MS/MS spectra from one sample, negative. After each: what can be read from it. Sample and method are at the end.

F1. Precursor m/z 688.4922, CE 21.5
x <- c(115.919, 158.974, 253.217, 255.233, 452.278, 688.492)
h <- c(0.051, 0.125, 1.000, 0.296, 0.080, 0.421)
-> Level 3: PE 16:0_16:1 | C37H72NO8P | [M-H]-. Chain lengths come from the fragments; sn-positions and double-bond positions are open. tR 14.1 min.
Peak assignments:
- m/z 253.217 C16H29O2-
- m/z 255.233 C16H31O2-
- m/z 452.278 C21H43NO7P-
- m/z 688.492 precursor

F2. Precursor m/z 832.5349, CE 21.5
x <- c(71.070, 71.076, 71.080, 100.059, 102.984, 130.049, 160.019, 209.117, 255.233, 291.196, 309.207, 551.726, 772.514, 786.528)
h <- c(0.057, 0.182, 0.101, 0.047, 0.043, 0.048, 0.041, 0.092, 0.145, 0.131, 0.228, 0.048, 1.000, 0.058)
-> Ion formula C43H79NO12P-; adduct and structure open. Class: Glycerophospholipids. Estimated probability 0.99. tR 8.5 min.
Peak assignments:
- m/z 255.233 C16H31O2-
- m/z 291.196 C18H27O3-
- m/z 309.207 C18H29O4-
- m/z 772.514 C41H75NO10P- loss of C2H4O2
- m/z 786.528 C42H77NO10P- loss of CH2O2

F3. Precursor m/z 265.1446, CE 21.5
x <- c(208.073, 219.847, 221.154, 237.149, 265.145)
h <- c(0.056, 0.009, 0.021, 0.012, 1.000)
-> Ion C15H21O4-, likely [M-H]- of C15H22O4; structure open. Estimated probability 0.99. tR 5.8 min.
Peak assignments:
- m/z 208.073 C11H12O4-•
- m/z 221.154 C14H21O2- loss of CO2
- m/z 237.149 C14H21O3- loss of CO
- m/z 265.145 precursor

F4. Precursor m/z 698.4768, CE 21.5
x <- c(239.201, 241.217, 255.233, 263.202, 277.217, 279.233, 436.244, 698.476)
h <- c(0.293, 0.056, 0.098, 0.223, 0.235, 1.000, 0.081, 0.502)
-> Lipid: PE 33:3 (C38H70NO8P, [M-H]-). tR 12.2 min.
Peak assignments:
- m/z 239.201 C15H27O2-
- m/z 241.217 C15H29O2-
- m/z 255.233 C16H31O2-
- m/z 263.202 C17H27O2-
- m/z 277.217 C18H29O2-
- m/z 279.233 C18H31O2-
- m/z 698.476 precursor

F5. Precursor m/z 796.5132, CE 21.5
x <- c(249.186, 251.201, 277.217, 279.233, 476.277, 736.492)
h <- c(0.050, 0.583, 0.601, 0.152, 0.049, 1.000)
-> PC 16:2_18:3, C42H74NO8P, [M+HCOO]-; phosphatidylcholine by its class-specific fragments. tR 9.7 min.
Peak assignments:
- m/z 249.186 C16H25O2-
- m/z 251.201 C16H27O2-
- m/z 277.217 C18H29O2-
- m/z 279.233 C18H31O2-
- m/z 736.492 C41H71NO8P- loss of C2H4O2

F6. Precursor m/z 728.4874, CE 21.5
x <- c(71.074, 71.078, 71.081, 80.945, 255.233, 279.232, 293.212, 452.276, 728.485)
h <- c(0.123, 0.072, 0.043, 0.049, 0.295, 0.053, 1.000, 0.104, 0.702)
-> Lipid PE 34:3;O (C39H72NO9P, [M-H]-); chains and positions are not fixed. Estimated probability 0.92. tR 9.8 min.
Peak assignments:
- m/z 255.233 C16H31O2-
- m/z 279.232 C18H31O2-
- m/z 293.212 C18H29O3-
- m/z 728.485 precursor

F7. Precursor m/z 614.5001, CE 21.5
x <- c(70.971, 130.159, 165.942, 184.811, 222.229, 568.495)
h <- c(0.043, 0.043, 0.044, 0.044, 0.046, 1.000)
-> Ion formula C35H68NO7-; adduct and structure open. Estimated probability 0.92. tR 12.4 min.
Peak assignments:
- m/z 568.495 C34H66NO5- loss of CH2O2

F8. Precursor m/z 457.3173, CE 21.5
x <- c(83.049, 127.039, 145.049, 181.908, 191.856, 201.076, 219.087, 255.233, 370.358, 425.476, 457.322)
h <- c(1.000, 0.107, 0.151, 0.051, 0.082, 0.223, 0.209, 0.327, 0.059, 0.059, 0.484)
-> Not annotated. tR 5.7 min.

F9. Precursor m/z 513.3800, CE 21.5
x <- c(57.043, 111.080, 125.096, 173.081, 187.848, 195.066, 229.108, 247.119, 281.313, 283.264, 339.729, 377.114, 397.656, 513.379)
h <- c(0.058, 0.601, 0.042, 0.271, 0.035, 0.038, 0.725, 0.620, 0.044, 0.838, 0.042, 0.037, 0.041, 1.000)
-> Ion formula C29H53O7-; adduct and structure open. Estimated probability 0.97. tR 8.5 min.
Peak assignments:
- m/z 173.081 C8H13O4-
- m/z 195.066 C10H11O4-
- m/z 229.108 C11H17O5-
- m/z 247.119 C11H19O6-
- m/z 283.264 C18H35O2-
- m/z 513.379 precursor

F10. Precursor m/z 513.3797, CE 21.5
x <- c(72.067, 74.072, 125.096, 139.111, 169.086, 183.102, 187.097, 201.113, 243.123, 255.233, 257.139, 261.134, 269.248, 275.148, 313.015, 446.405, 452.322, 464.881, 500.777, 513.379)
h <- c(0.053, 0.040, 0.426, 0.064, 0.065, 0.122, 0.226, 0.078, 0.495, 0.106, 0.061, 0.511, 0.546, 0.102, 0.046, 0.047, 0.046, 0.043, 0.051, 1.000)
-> Ion formula C29H53O7-; adduct and structure open. Estimated probability 0.99. tR 7.8 min.
Peak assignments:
- m/z 169.086 C9H13O3-
- m/z 183.102 C10H15O3-
- m/z 187.097 C9H15O4-
- m/z 201.113 C10H17O4-
- m/z 243.123 C12H19O5-
- m/z 255.233 C16H31O2-
- m/z 257.139 C13H21O5-
- m/z 261.134 C12H21O6-
- m/z 269.248 C17H33O2-
- m/z 513.379 precursor

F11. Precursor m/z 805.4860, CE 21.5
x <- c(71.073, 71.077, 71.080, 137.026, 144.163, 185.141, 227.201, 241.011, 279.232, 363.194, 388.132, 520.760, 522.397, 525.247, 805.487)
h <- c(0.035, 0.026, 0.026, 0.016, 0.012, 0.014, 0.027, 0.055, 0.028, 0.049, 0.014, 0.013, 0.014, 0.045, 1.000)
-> Level 3: PI 14:0_18:2 | C41H75O13P | [M-H]-. tR 10.7 min.
Peak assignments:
- m/z 227.201 C14H27O2-
- m/z 241.011 C6H10O8P-
- m/z 363.194 C17H32O6P-
- m/z 388.132 C24H20O5-•
- m/z 525.247 C23H42O11P-
- m/z 805.487 precursor

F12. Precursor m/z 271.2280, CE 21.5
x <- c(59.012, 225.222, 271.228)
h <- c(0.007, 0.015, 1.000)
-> Ion formula C16H31O3-; adduct and structure open. Estimated probability 1.00. tR 4.4 min.
Peak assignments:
- m/z 225.222 C15H29O- loss of CH2O2
- m/z 271.228 precursor

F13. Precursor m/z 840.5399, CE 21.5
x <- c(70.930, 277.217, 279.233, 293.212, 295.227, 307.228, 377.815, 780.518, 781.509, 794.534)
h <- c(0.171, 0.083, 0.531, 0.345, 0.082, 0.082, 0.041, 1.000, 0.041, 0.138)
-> Ion formula C45H79NO11P-; adduct and structure open. Class: Glycerophospholipids. Estimated probability 0.99. tR 8.5 min.
Peak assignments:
- m/z 277.217 C18H29O2-
- m/z 279.233 C18H31O2-
- m/z 293.212 C18H29O3-
- m/z 295.227 C18H31O3-
- m/z 307.228 C19H31O3-
- m/z 780.518 C43H75NO9P- loss of C2H4O2
- m/z 794.534 C44H77NO9P- loss of CH2O2

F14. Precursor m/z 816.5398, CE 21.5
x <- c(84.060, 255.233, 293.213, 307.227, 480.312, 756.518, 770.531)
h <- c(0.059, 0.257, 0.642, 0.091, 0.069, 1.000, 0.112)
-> Ion C43H79NO11P-, likely [M+HCOO]- of C42H78NO9P; structure open. Estimated probability 0.98. tR 9.5 min.
Peak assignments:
- m/z 255.233 C16H31O2-
- m/z 293.213 C18H29O3-
- m/z 307.227 C19H31O3-
- m/z 756.518 C41H75NO9P- loss of C2H4O2

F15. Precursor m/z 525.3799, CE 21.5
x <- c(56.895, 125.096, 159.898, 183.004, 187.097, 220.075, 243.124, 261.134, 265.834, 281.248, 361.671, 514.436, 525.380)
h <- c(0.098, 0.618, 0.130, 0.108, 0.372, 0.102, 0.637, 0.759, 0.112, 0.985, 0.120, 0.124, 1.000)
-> Ion formula C30H53O7-; adduct and structure open. Class: Glycerolipids. Estimated probability 1.00. tR 7.3 min.
Peak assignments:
- m/z 125.096 C8H13O-
- m/z 187.097 C9H15O4-
- m/z 220.075 C12H12O4-•
- m/z 243.124 C12H19O5-
- m/z 261.134 C12H21O6-
- m/z 281.248 C18H33O2-
- m/z 525.380 precursor

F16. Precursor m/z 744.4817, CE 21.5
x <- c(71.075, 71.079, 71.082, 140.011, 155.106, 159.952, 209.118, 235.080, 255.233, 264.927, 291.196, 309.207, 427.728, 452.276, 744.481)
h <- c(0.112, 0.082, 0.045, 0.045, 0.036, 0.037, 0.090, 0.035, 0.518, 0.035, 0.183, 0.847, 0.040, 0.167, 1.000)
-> Ion C39H71NO10P-, likely [M-H]- of C39H72NO10P; structure open. Estimated probability 0.96. tR 8.5 min.
Peak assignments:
- m/z 140.011 C2H7NO4P-
- m/z 209.118 C12H17O3-
- m/z 255.233 C16H31O2-
- m/z 291.196 C18H27O3-
- m/z 309.207 C18H29O4-
- m/z 744.481 precursor

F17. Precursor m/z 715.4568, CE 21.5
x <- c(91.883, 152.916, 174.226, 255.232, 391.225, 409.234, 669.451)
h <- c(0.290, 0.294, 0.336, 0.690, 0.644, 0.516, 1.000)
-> Ion formula C38H68O10P-; adduct and structure open. Estimated probability 0.99. tR 12.8 min.
Peak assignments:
- m/z 255.232 C16H31O2-
- m/z 391.225 C19H36O6P-
- m/z 669.451 C37H66O8P- loss of CH2O2

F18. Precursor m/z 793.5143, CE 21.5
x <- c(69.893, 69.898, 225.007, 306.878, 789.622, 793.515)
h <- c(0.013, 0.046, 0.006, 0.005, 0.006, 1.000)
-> Lipid: SQDG 32:0 (C41H78O12S, [M-H]-). tR 13.7 min.
Peak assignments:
- m/z 225.007 C6H9O7S-
- m/z 793.515 precursor

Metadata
Organism or sample type: Solanum lycopersicum
Mass spectrometer: Thermo Q Exactive Plus Orbitrap
Preparation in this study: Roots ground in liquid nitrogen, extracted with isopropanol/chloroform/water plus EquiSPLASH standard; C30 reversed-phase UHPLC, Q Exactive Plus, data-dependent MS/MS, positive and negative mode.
Sample: method: C30 reversed phase, negative mode; extract: isopropanol/chloroform/methanol lipid extraction; treatment: control (no waterlogging); strain: Moneymaker; material: roots
Study: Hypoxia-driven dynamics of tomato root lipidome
